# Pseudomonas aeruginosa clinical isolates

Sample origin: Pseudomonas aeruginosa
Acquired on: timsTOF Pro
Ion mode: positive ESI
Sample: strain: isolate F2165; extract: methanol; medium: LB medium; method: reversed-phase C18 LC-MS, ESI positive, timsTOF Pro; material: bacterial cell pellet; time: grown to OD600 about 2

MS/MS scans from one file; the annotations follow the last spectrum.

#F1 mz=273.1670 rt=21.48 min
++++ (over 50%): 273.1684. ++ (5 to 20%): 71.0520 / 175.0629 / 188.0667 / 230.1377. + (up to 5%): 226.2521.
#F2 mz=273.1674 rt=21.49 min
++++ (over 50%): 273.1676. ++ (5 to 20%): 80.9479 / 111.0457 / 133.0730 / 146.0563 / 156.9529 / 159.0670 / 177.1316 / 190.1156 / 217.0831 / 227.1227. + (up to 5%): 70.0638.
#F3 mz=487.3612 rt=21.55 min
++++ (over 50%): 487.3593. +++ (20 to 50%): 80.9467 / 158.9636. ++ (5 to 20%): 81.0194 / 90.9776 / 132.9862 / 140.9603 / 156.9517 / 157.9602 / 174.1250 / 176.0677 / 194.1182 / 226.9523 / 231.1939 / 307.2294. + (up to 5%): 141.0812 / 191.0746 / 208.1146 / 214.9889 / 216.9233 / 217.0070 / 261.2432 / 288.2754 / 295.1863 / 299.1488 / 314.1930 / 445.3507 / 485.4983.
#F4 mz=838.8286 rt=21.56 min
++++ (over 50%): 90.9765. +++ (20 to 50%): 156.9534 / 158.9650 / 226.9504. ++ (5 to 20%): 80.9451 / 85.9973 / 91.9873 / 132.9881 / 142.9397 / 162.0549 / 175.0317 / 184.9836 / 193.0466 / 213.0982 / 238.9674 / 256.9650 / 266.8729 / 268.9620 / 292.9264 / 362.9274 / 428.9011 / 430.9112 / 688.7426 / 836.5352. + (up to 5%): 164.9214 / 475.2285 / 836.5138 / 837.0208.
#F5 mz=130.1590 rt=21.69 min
++++ (over 50%): 88.1118 [C5H14N+] / 130.1601 [precursor]. ++ (5 to 20%): 56.0505 / 85.0389 / 86.0936 / 90.0108.
#F6 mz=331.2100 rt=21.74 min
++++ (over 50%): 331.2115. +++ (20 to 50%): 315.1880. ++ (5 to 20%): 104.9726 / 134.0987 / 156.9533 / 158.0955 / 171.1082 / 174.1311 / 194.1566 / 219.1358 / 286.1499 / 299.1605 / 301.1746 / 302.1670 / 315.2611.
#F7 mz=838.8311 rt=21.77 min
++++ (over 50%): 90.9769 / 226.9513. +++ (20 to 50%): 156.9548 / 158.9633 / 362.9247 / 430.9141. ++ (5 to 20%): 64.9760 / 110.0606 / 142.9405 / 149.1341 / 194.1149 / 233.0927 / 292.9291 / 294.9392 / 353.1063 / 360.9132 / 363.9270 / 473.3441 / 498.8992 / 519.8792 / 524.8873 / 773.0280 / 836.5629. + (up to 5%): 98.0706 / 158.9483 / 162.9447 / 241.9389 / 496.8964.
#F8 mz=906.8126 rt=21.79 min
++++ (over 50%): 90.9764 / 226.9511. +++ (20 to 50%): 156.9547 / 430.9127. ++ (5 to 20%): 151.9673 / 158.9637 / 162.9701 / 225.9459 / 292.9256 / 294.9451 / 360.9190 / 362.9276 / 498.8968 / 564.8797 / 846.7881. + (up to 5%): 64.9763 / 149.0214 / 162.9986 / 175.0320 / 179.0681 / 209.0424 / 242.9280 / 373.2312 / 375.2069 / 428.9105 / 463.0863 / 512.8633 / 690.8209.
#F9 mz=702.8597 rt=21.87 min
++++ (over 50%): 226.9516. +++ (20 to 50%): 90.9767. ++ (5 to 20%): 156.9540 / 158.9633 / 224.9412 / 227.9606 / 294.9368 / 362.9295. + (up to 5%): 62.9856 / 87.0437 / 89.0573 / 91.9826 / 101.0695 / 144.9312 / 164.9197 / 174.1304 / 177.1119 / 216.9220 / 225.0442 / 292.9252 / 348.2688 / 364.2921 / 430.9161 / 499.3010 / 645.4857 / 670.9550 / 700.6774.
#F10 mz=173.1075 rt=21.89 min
++++ (over 50%): 173.1078 [precursor]. +++ (20 to 50%): 117.0568 [C8H7N+•]. ++ (5 to 20%): 68.0502 [C4H6N+] / 83.0853 / 91.0549 [C7H7+] / 92.0582 / 103.0538 [C8H7+] / 105.0433 / 144.0681 [C9H8N2+•]. + (up to 5%): 65.0391 [C5H5+] / 67.0530 / 77.0378 [C6H5+] / 79.0550 [C6H7+] / 89.0396 [C7H5+] / 90.0454 / 97.0269 / 105.0520 / 106.0646 [C7H8N+] / 128.0577 / 128.9861 / 130.0641 / 131.0602 [C8H7N2+] / 131.0797 / 144.0794 / 145.0538 / 169.0992.
#F11 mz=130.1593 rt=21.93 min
++++ (over 50%): 88.1118 [C5H14N+] / 130.1588 [precursor]. ++ (5 to 20%): 89.1152.
#F12 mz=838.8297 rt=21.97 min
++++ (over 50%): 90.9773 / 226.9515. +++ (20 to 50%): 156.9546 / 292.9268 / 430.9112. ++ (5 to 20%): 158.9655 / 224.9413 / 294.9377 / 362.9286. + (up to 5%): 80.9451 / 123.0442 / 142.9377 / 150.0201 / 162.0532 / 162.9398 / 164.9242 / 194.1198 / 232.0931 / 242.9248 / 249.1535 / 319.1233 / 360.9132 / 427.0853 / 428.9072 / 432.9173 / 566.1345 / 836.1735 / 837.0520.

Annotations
F1 (273.1670): Unknown.
F2 (273.1674): No annotation.
F3 (487.3612): No annotation.
F4 (838.8286): No annotation.
F5 (130.1590): Ion formula C8H20N+; adduct and structure open.
F6 (331.2100): Unknown.
F7 (838.8311): No confident match or formula.
F8 (906.8126): Not annotated.
F9 (702.8597): No confident match or formula.
F10 (173.1075): Ion formula C11H13N2+; adduct and structure open.
F11 (130.1593): Ion formula C8H20N+; adduct and structure open.
F12 (838.8297): Unknown.
